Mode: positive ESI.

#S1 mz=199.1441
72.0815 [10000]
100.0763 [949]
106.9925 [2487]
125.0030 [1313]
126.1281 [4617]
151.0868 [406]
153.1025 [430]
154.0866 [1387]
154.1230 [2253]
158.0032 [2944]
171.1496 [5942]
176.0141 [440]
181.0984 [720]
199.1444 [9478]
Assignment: Ion formula C10H19N2O2+; adduct and structure open. Likely class: Carboxylic acids and derivatives. (p = 1.00). Elutes at 8.0 min.
Fragment ions: 72.0815: C4H10N+; 100.0763: C5H10NO+ loss of C5H9NO; 126.1281: C8H16N+ loss of C2H3NO2; 151.0868: C8H11N2O+ loss of C2H8O; 153.1025: C8H13N2O+ loss of C2H6O; 154.0866: C8H12NO2+ loss of C2H7N; 154.1230: C9H16NO+ loss of CH3NO; 171.1496: C9H19N2O+ loss of CO; 199.1444: C10H19N2O2+ (precursor)

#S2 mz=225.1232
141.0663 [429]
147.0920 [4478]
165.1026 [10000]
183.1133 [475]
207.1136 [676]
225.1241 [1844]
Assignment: Ion formula C11H17N2O3+; adduct and structure open. (p = 1.00). Elutes at 8.0 min.
Fragment ions: 141.0663: C6H9N2O2+ loss of C5H8O; 147.0920: C9H11N2+ loss of C2H6O3; 165.1026: C9H13N2O+ loss of C2H4O2; 183.1133: C9H15N2O2+ loss of C2H2O; 207.1136: C11H15N2O2+ loss of H2O; 225.1241: C11H17N2O3+ (precursor)

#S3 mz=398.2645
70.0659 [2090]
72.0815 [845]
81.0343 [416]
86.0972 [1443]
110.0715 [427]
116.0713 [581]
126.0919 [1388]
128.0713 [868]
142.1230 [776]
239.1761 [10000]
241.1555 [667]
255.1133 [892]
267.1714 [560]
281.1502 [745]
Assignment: Ion C20H36N3O5+, likely [M+H]+ of C20H35N3O5; structure open. (p = 0.97). Elutes at 8.0 min.
Fragment ions: 70.0659: C4H8N+; 72.0815: C4H10N+; 81.0343: C5H5O+; 86.0972: C5H12N+; 110.0715: C5H8N3+; 116.0713: C5H10NO2+; 126.0919: C7H12NO+; 128.0713: C6H10NO2+; 142.1230: C8H16NO+; 239.1761: C13H23N2O2+; 241.1555: C12H21N2O3+; 267.1714: C14H23N2O3+; 281.1502: C14H21N2O4+

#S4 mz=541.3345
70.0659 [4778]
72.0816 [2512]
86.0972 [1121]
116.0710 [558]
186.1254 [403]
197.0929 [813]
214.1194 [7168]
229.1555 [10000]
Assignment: Ion C25H45N6O7+, likely [M+H]+ of C25H44N6O7; structure open. (p = 0.98). Elutes at 8.0 min.
Fragment ions: 70.0659: C4H8N+; 72.0816: C4H10N+; 86.0972: C5H12N+; 116.0710: C5H10NO2+; 186.1254: C8H16N3O2+; 197.0929: C9H13N2O3+; 214.1194: C9H16N3O3+; 229.1555: C11H21N2O3+

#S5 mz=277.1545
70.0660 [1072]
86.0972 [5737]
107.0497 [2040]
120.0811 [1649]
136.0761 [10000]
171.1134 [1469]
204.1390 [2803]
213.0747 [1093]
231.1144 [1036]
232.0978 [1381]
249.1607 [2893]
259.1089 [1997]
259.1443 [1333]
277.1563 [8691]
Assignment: Ion formula C15H21N2O3+; adduct and structure open. (p = 1.00). Elutes at 8.0 min.
Fragment ions: 70.0660: C4H8N+; 86.0972: C5H12N+; 107.0497: C7H7O+; 120.0811: C8H10N+; 136.0761: C8H10NO+; 171.1134: C8H15N2O2+; 204.1390: C13H18NO+ loss of C2H3NO2; 231.1144: C13H15N2O2+ loss of C2H6O; 232.0978: C13H14NO3+ loss of C2H7N; 249.1607: C14H21N2O2+ loss of CO; 277.1563: C15H21N2O3+ (precursor)
Possible structures (probability): 0.21 Cyclo(Tyr-Leu), CC(C)CC1NC(=O)C(Cc2ccc(O)cc2)NC1=O as [M+H]+; 0.21 CCC(C)C1NC(=O)C(Cc2ccc(O)cc2)NC1=O as [M+H]+; 0.03 H-Leu-Tyr-OH, CC(C)CC(N)C(=O)NC(Cc1ccc(O)cc1)C(=O)O as [M+H-H2O]+; 0.55 not listed

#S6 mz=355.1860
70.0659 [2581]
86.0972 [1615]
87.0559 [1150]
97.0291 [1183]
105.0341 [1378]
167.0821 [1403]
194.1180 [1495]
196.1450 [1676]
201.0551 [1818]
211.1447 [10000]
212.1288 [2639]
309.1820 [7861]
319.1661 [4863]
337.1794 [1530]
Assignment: Ion C17H27N2O6+, likely [M+H]+ of C17H26N2O6; structure open. (p = 0.88). Elutes at 8.0 min.
Fragment ions: 70.0659: C4H8N+; 86.0972: C5H12N+; 87.0559: C3H7N2O+; 97.0291: C5H5O2+; 105.0341: C7H5O+; 167.0821: C8H11N2O2+; 194.1180: C11H16NO2+; 211.1447: C11H19N2O2+; 212.1288: C11H18NO3+; 309.1820: C16H25N2O4+ loss of CH2O2; 319.1661: C17H23N2O4+ loss of 2 H2O

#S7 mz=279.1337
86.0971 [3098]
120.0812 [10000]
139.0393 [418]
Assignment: Ion formula C14H19N2O4+; adduct and structure open. (p = 0.99). Elutes at 8.0 min.
Fragment ions: 86.0971: C5H12N+; 120.0812: C8H10N+; 139.0393: C7H7O3+

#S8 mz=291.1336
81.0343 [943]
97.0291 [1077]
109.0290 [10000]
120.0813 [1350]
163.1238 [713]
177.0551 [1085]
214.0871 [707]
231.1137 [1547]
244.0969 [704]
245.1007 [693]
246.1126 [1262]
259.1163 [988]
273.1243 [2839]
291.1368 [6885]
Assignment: Ion formula C15H19N2O4+; adduct and structure open. (p = 0.99). Elutes at 8.0 min.
Fragment ions: 81.0343: C5H5O+; 97.0291: C5H5O2+; 109.0290: C6H5O2+; 120.0813: C8H10N+; 163.1238: C10H15N2+; 177.0551: C10H9O3+; 214.0871: C13H12NO2+ loss of C2H7NO2; 231.1137: C13H15N2O2+ loss of C2H4O2; 273.1243: C15H17N2O3+ loss of H2O; 291.1368: C15H19N2O4+ (precursor)

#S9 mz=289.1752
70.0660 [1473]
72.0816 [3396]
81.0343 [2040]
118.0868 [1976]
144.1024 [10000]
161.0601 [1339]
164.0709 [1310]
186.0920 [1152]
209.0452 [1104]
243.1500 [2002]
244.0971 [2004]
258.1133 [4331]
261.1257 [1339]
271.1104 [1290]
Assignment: Ion C13H25N2O5+, likely [M+H]+ of C13H24N2O5; structure open. (p = 0.97). Elutes at 8.0 min.
Fragment ions: 70.0660: C4H8N+; 72.0816: C4H10N+; 81.0343: C5H5O+; 118.0868: C5H12NO2+; 144.1024: C7H14NO2+; 161.0601: C10H9O2+; 186.0920: C12H12NO+

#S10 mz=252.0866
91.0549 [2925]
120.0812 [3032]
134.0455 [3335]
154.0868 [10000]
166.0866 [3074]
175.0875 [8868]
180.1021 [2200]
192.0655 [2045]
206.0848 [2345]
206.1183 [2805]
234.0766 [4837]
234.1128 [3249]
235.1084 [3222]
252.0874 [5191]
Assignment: Ion C12H14NO5+, likely [M+H]+ of C12H13NO5; structure open. (p = 0.97). Elutes at 8.0 min.
Fragment ions: 91.0549: C7H7+; 120.0812: C8H10N+; 134.0455: C4H8NO4+; 154.0868: C8H12NO2+ loss of C4H2O3; 166.0866: C9H12NO2+ loss of C3H2O3; 180.1021: C10H14NO2+ loss of C2O3; 192.0655: C10H10NO3+ loss of C2H4O2; 234.0766: C12H12NO4+ loss of H2O; 252.0874: C12H14NO5+ (precursor)

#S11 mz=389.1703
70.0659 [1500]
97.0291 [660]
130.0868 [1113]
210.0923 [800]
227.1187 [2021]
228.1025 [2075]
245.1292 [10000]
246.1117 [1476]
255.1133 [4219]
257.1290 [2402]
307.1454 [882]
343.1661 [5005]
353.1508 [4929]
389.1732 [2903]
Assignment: Formula only (level 4): C20H24N2O6, [M+H]+. Elutes at 8.0 min.
Fragment ions: 70.0659: C4H8N+; 97.0291: C5H5O2+; 130.0868: C6H12NO2+; 210.0923: C14H12NO+; 227.1187: C14H15N2O+; 228.1025: C14H14NO2+; 245.1292: C14H17N2O2+; 255.1133: C15H15N2O2+; 257.1290: C15H17N2O2+; 307.1454: C19H19N2O2+ loss of CH6O4; 343.1661: C19H23N2O4+ loss of CH2O2; 353.1508: C20H21N2O4+ loss of 2 H2O; 389.1732: C20H25N2O6+ (precursor)

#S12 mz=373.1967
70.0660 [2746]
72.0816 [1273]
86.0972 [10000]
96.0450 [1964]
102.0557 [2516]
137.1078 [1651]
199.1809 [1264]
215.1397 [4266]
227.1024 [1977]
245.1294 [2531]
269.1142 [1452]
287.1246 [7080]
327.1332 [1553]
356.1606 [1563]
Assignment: Ion formula C17H29N2O7+; adduct and structure open. Another ion of the same compound would help confirm this. (p = 0.95). Elutes at 8.0 min.
Fragment ions: 70.0660: C4H8N+; 72.0816: C4H10N+; 86.0972: C5H12N+; 96.0450: C5H6NO+; 102.0557: C4H8NO2+; 137.1078: C8H13N2+; 199.1809: C11H23N2O+; 215.1397: C10H19N2O3+; 245.1294: C14H17N2O2+; 269.1142: C12H17N2O5+; 287.1246: C12H19N2O6+ loss of C5H10O; 327.1332: C15H21NO7+•

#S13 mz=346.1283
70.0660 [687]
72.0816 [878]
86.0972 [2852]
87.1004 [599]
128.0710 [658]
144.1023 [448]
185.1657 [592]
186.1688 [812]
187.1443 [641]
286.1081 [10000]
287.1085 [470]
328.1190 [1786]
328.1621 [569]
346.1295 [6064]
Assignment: Tentative composition C18H20NO6+. (p = 0.84). Elutes at 8.0 min.
Fragment ions: 70.0660: C4H8N+; 72.0816: C4H10N+; 86.0972: C5H12N+; 128.0710: C6H10NO2+; 144.1023: C7H14NO2+; 286.1081: C16H16NO4+ loss of C2H4O2; 328.1190: C18H18NO5+ loss of H2O; 346.1295: C18H20NO6+ (precursor)

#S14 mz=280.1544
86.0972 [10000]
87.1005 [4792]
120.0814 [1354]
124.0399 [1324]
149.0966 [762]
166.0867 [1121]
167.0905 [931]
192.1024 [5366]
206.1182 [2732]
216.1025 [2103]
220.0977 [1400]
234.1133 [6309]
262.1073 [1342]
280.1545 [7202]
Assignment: Ion formula C15H22NO4+; adduct and structure open. (p = 1.00). Elutes at 8.0 min.
Fragment ions: 86.0972: C5H12N+; 120.0814: C8H10N+; 124.0399: C6H6NO2+; 149.0966: C10H13O+; 166.0867: C9H12NO2+; 192.1024: C11H14NO2+ loss of C4H8O2; 206.1182: C12H16NO2+ loss of C3H6O2; 216.1025: C13H14NO2+ loss of C2H8O2; 220.0977: C12H14NO3+ loss of C3H8O; 234.1133: C13H16NO3+ loss of C2H6O; 280.1545: C15H22NO4+ (precursor)

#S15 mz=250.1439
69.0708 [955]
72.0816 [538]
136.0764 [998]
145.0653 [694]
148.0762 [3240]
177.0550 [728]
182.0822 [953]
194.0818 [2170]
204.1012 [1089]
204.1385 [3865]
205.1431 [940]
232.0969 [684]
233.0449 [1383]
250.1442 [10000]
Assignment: Ion formula C14H20NO3+; adduct and structure open. (p = 1.00). Elutes at 8.0 min.
Fragment ions: 69.0708: C5H9+; 72.0816: C4H10N+; 136.0764: C8H10NO+; 145.0653: C10H9O+; 148.0762: C9H10NO+; 177.0550: C10H9O3+ loss of C4H11N; 182.0822: C9H12NO3+ loss of C5H8; 194.0818: C10H12NO3+ loss of C4H8; 204.1385: C13H18NO+ loss of CH2O2; 250.1442: C14H20NO3+ (precursor)

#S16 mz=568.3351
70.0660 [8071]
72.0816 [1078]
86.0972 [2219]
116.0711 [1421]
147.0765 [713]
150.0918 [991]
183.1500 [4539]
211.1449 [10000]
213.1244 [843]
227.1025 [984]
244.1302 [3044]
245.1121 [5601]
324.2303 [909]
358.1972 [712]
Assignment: Ion C27H46N5O8+, likely [M+H]+ of C27H45N5O8; structure open. (p = 0.97). Elutes at 8.0 min.
Fragment ions: 70.0660: C4H8N+; 72.0816: C4H10N+; 86.0972: C5H12N+; 116.0711: C5H10NO2+; 147.0765: C5H11N2O3+; 150.0918: C9H12NO+; 183.1500: C10H19N2O+; 211.1449: C11H19N2O2+; 213.1244: C10H17N2O3+; 244.1302: C10H18N3O4+; 245.1121: C8H15N5O4+•; 324.2303: C17H30N3O3+

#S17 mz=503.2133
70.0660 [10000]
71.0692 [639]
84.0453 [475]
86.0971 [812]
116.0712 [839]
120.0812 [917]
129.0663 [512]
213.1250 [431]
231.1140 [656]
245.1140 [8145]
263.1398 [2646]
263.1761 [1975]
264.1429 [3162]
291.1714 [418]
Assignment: Ion C24H31N4O8+, likely [M+H]+ of C24H30N4O8; structure open. (p = 1.00). Elutes at 8.0 min.
Fragment ions: 70.0660: C4H8N+; 84.0453: C4H6NO+; 86.0971: C5H12N+; 116.0712: C5H10NO2+; 120.0812: C8H10N+; 129.0663: C5H9N2O2+; 213.1250: C10H17N2O3+; 231.1140: C13H15N2O2+; 245.1140: C10H17N2O5+; 263.1398: C14H19N2O3+; 263.1761: C15H23N2O2+; 291.1714: C16H23N2O3+

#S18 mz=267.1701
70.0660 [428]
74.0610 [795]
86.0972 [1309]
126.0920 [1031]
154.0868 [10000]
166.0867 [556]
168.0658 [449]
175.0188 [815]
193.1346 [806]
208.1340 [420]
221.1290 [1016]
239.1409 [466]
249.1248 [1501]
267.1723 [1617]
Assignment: Ion formula C14H23N2O3+; adduct and structure open. (p = 0.94). Elutes at 8.0 min.
Fragment ions: 70.0660: C4H8N+; 74.0610: C3H8NO+; 86.0972: C5H12N+; 126.0920: C7H12NO+; 154.0868: C8H12NO2+; 166.0867: C9H12NO2+; 168.0658: C8H10NO3+ loss of C6H13N; 193.1346: C11H17N2O+ loss of C3H6O2; 208.1340: C12H18NO2+ loss of C2H5NO; 221.1290: C12H17N2O2+ loss of C2H6O; 239.1409: C12H19N2O3+ loss of C2H4; 267.1723: C14H23N2O3+ (precursor)

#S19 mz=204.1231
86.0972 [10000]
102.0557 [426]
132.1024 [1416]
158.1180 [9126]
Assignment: Ion formula C9H18NO4+; adduct and structure open. (p = 1.00). Elutes at 8.0 min.
Fragment ions: 86.0972: C5H12N+; 102.0557: C4H8NO2+; 132.1024: C6H14NO2+ loss of C3H4O2; 158.1180: C8H16NO2+ loss of CH2O2

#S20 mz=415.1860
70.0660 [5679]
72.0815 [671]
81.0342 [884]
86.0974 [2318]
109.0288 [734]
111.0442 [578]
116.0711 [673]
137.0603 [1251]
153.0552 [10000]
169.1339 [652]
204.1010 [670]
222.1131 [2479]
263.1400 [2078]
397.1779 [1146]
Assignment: Tentative composition C22H27N2O6+. (p = 0.82). Elutes at 8.0 min.
Fragment ions: 70.0660: C4H8N+; 72.0815: C4H10N+; 81.0342: C5H5O+; 86.0974: C5H12N+; 109.0288: C6H5O2+; 111.0442: C6H7O2+; 116.0711: C5H10NO2+; 137.0603: C8H9O2+; 153.0552: C8H9O3+; 169.1339: C9H17N2O+; 222.1131: C12H16NO3+; 263.1400: C14H19N2O3+; 397.1779: C22H25N2O5+ loss of H2O

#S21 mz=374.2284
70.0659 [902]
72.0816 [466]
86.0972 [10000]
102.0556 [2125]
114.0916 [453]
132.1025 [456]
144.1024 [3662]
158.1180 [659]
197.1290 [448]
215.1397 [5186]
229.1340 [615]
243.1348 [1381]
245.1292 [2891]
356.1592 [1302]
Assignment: Ion C17H32N3O6+, likely [M+H]+ of C17H31N3O6; structure open. (p = 1.00). Elutes at 8.1 min.
Fragment ions: 70.0659: C4H8N+; 72.0816: C4H10N+; 86.0972: C5H12N+; 102.0556: C4H8NO2+; 114.0916: C6H12NO+; 132.1025: C6H14NO2+; 144.1024: C7H14NO2+; 158.1180: C8H16NO2+; 197.1290: C10H17N2O2+; 215.1397: C10H19N2O3+; 229.1340: C14H17N2O+; 243.1348: C11H19N2O4+; 245.1292: C14H17N2O2+

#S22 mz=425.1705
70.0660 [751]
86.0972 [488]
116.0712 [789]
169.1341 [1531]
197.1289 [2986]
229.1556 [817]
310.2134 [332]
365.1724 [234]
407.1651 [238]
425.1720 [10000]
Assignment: Tentative composition C23H25N2O6+. Another ion of the same compound would help confirm this. (p = 0.56). Elutes at 8.1 min.
Fragment ions: 70.0660: C4H8N+; 86.0972: C5H12N+; 116.0712: C5H10NO2+; 169.1341: C9H17N2O+; 197.1289: C10H17N2O2+; 425.1720: C23H25N2O6+ (precursor)

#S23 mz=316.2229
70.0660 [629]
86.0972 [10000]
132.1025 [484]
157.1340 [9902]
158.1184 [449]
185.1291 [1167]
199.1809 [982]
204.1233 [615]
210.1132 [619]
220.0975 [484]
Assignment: Ion C15H30N3O4+, likely [M+H]+ of C15H29N3O4; structure open. (p = 0.96). Elutes at 8.1 min.
Fragment ions: 70.0660: C4H8N+; 86.0972: C5H12N+; 132.1025: C6H14NO2+; 157.1340: C8H17N2O+; 158.1184: C8H16NO2+; 185.1291: C9H17N2O2+; 199.1809: C11H23N2O+; 204.1233: C9H18NO4+
Possible structures for C15H29N3O4 [M+H]+ (probability): 0.08 Ala-Ile-Ile, CCC(C)C(NC(=O)C(NC(=O)C(C)N)C(C)CC)C(=O)O; 0.06 Ala-Ile-Leu, CCC(C)C(NC(=O)C(C)N)C(=O)NC(CC(C)C)C(=O)O; 0.05 Ala-Leu-Ile, CCC(C)C(NC(=O)C(CC(C)C)NC(=O)C(C)N)C(=O)O; 0.03 Ala-Leu-Leu, CC(C)CC(NC(=O)C(CC(C)C)NC(=O)C(C)N)C(=O)O; 0.78 not listed

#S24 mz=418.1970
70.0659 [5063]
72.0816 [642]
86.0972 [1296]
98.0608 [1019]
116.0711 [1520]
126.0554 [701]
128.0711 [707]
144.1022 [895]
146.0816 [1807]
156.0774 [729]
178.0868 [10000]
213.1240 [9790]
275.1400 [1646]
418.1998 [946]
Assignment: Ion C21H28N3O6+, likely [M+H]+ of C21H27N3O6; structure open. (p = 1.00). Elutes at 8.1 min.
Fragment ions: 70.0659: C4H8N+; 72.0816: C4H10N+; 86.0972: C5H12N+; 98.0608: C5H8NO+; 116.0711: C5H10NO2+; 126.0554: C6H8NO2+; 128.0711: C6H10NO2+; 144.1022: C7H14NO2+; 146.0816: C6H12NO3+; 156.0774: C6H10N3O2+; 178.0868: C10H12NO2+; 213.1240: C10H17N2O3+; 275.1400: C15H19N2O3+; 418.1998: C21H28N3O6+ (precursor)

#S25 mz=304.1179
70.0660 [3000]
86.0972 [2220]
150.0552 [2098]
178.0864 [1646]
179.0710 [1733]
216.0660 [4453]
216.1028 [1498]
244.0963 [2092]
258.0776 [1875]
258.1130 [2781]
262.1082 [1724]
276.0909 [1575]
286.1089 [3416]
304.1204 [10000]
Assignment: Ion formula C16H18NO5+; adduct and structure open. (p = 0.98). Elutes at 8.1 min.
Fragment ions: 70.0660: C4H8N+; 86.0972: C5H12N+; 150.0552: C8H8NO2+; 178.0864: C10H12NO2+; 179.0710: C10H11O3+; 216.0660: C12H10NO3+ loss of C4H8O2; 216.1028: C13H14NO2+ loss of C3H4O3; 258.0776: C14H12NO4+ loss of C2H6O; 258.1130: C15H16NO3+ loss of CH2O2; 262.1082: C14H16NO4+ loss of C2H2O; 286.1089: C16H16NO4+ loss of H2O; 304.1204: C16H18NO5+ (precursor)

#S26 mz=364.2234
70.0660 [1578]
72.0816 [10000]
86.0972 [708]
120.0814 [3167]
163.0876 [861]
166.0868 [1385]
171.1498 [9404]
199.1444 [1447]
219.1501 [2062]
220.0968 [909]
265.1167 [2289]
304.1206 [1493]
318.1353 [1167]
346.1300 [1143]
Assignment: Ion C19H30N3O4+, likely [M+H]+ of C19H29N3O4; structure open. (p = 0.93). Elutes at 8.1 min.
Fragment ions: 70.0660: C4H8N+; 72.0816: C4H10N+; 86.0972: C5H12N+; 120.0814: C8H10N+; 163.0876: C9H11N2O+; 166.0868: C9H12NO2+; 171.1498: C9H19N2O+; 199.1444: C10H19N2O2+; 219.1501: C13H19N2O+
Possible structures for C19H29N3O4 [M+H]+ (probability): 0.48 Val-Val-Phe, CC(C)C(N)C(=O)NC(C(=O)NC(Cc1ccccc1)C(=O)O)C(C)C; 0.03 Val-Phe-Val, CC(C)C(N)C(=O)NC(Cc1ccccc1)C(=O)NC(C(=O)O)C(C)C; 0.49 not listed

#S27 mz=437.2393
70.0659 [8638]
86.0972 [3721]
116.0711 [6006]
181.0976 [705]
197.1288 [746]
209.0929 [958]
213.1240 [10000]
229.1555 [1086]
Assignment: Ion C21H33N4O6+, likely [M+H]+ of C21H32N4O6; structure open. (p = 0.99). Elutes at 8.1 min.
Fragment ions: 70.0659: C4H8N+; 86.0972: C5H12N+; 116.0711: C5H10NO2+; 181.0976: C9H13N2O2+; 197.1288: C10H17N2O2+; 209.0929: C10H13N2O3+; 213.1240: C10H17N2O3+; 229.1555: C11H21N2O3+

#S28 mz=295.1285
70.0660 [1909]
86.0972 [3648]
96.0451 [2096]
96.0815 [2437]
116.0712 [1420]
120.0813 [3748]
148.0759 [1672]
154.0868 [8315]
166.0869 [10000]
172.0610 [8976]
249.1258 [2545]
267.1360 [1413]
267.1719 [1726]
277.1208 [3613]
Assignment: Ion C14H19N2O5+, likely [M+H]+ of C14H18N2O5; structure open. (p = 0.94). Elutes at 8.1 min.
Fragment ions: 70.0660: C4H8N+; 86.0972: C5H12N+; 96.0451: C5H6NO+; 96.0815: C6H10N+; 116.0712: C5H10NO2+; 120.0813: C8H10N+; 148.0759: C9H10NO+; 154.0868: C8H12NO2+; 166.0869: C9H12NO2+; 172.0610: C7H10NO4+; 267.1360: C13H19N2O4+ loss of CO

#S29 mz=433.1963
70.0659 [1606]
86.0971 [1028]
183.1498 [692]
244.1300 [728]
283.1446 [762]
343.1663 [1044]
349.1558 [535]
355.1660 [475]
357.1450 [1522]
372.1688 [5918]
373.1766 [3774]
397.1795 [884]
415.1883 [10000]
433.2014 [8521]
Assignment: Tentative composition C22H29N2O7+. (p = 0.84). Elutes at 8.1 min.
Fragment ions: 70.0659: C4H8N+; 86.0971: C5H12N+; 183.1498: C10H19N2O+; 283.1446: C17H19N2O2+; 343.1663: C19H23N2O4+ loss of C3H6O3; 349.1558: C21H21N2O3+ loss of CH8O4; 355.1660: C20H23N2O4+ loss of C2H6O3; 357.1450: C19H21N2O5+ loss of C3H8O2; 372.1688: C20H24N2O5+•; 373.1766: C20H25N2O5+ loss of C2H4O2; 415.1883: C22H27N2O6+ loss of H2O; 433.2014: C22H29N2O7+ (precursor)

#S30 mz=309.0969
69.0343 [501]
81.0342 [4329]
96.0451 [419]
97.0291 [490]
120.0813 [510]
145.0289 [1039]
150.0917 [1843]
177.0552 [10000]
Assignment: Ion formula C15H17O7+; adduct and structure open. (p = 0.95). Elutes at 8.1 min.
Fragment ions: 69.0343: C4H5O+; 81.0342: C5H5O+; 97.0291: C5H5O2+; 145.0289: C9H5O2+; 177.0552: C10H9O3+

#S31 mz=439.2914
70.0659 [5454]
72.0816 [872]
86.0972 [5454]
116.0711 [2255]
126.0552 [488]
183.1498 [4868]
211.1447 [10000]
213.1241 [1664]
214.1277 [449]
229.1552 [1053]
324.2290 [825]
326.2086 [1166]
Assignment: Ion C22H39N4O5+, likely [M+H]+ of C22H38N4O5; structure open. (p = 0.94). Elutes at 8.1 min.
Fragment ions: 70.0659: C4H8N+; 72.0816: C4H10N+; 86.0972: C5H12N+; 116.0711: C5H10NO2+; 126.0552: C6H8NO2+; 183.1498: C10H19N2O+; 211.1447: C11H19N2O2+; 213.1241: C10H17N2O3+; 229.1552: C11H21N2O3+; 324.2290: C17H30N3O3+; 326.2086: C16H28N3O4+
Possible structures for C22H38N4O5 [M+H]+ (probability): 0.07 CC(C)CC(N)C(=O)N1CCCC1C(=O)NC(CC(C)C)C(=O)N1CCCC1C(=O)O (in silico); 0.04 CCC(C)C(N)C(=O)N1CCCC1C(=O)NC(CC(C)C)C(=O)N1CCCC1C(=O)O (in silico); 0.03 CCC(C)C(NC(=O)C1CCCN1C(=O)C(N)CC(C)C)C(=O)N1CCCC1C(=O)O (in silico); 0.86 not listed

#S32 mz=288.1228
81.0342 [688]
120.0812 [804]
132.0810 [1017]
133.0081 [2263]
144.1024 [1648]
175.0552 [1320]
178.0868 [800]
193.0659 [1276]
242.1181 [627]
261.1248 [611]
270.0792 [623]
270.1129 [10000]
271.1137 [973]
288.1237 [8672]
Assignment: Ion C16H18NO4+, likely [M+H]+ of C16H17NO4; structure open. (p = 0.86). Elutes at 8.1 min.
Fragment ions: 81.0342: C5H5O+; 120.0812: C8H10N+; 132.0810: C9H10N+; 178.0868: C10H12NO2+; 193.0659: C14H9O+ loss of C2H9NO3; 242.1181: C15H16NO2+ loss of CH2O2; 270.1129: C16H16NO3+ loss of H2O; 288.1237: C16H18NO4+ (precursor)

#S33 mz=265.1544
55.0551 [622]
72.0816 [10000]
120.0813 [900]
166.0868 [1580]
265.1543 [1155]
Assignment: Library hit: Valylphenylalanine; C14H20N2O3; [M+H]+; CC(C)C(N)C(O)=NC(Cc1ccccc1)C(=O)O. Elutes at 8.2 min.
Fragment ions: 55.0551: C4H7+; 72.0816: C4H10N+; 120.0813: C8H10N+ phenylalanine immonium; 166.0868: C9H12NO2+ loss of C5H9NO; 265.1543: C14H21N2O3+ (precursor)

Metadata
Source given for the study: cereal vinegar sediment (food)
Mass spectrometer: Q Exactive HF-X
Preparation in this study: 100 mg sediment extracted with 80% methanol containing 2-chlorophenylalanine, bead grinding, ultrasonication, centrifugation, 0.22 um filtration. Vanquish UHPLC, HSS T3 column, Q Exactive HF-X, positive mode, DDA HCD.
Method: positive mode, HSS T3, Q Exactive HF-X
Material: cereal vinegar sediment
Extract: 80% methanol
Data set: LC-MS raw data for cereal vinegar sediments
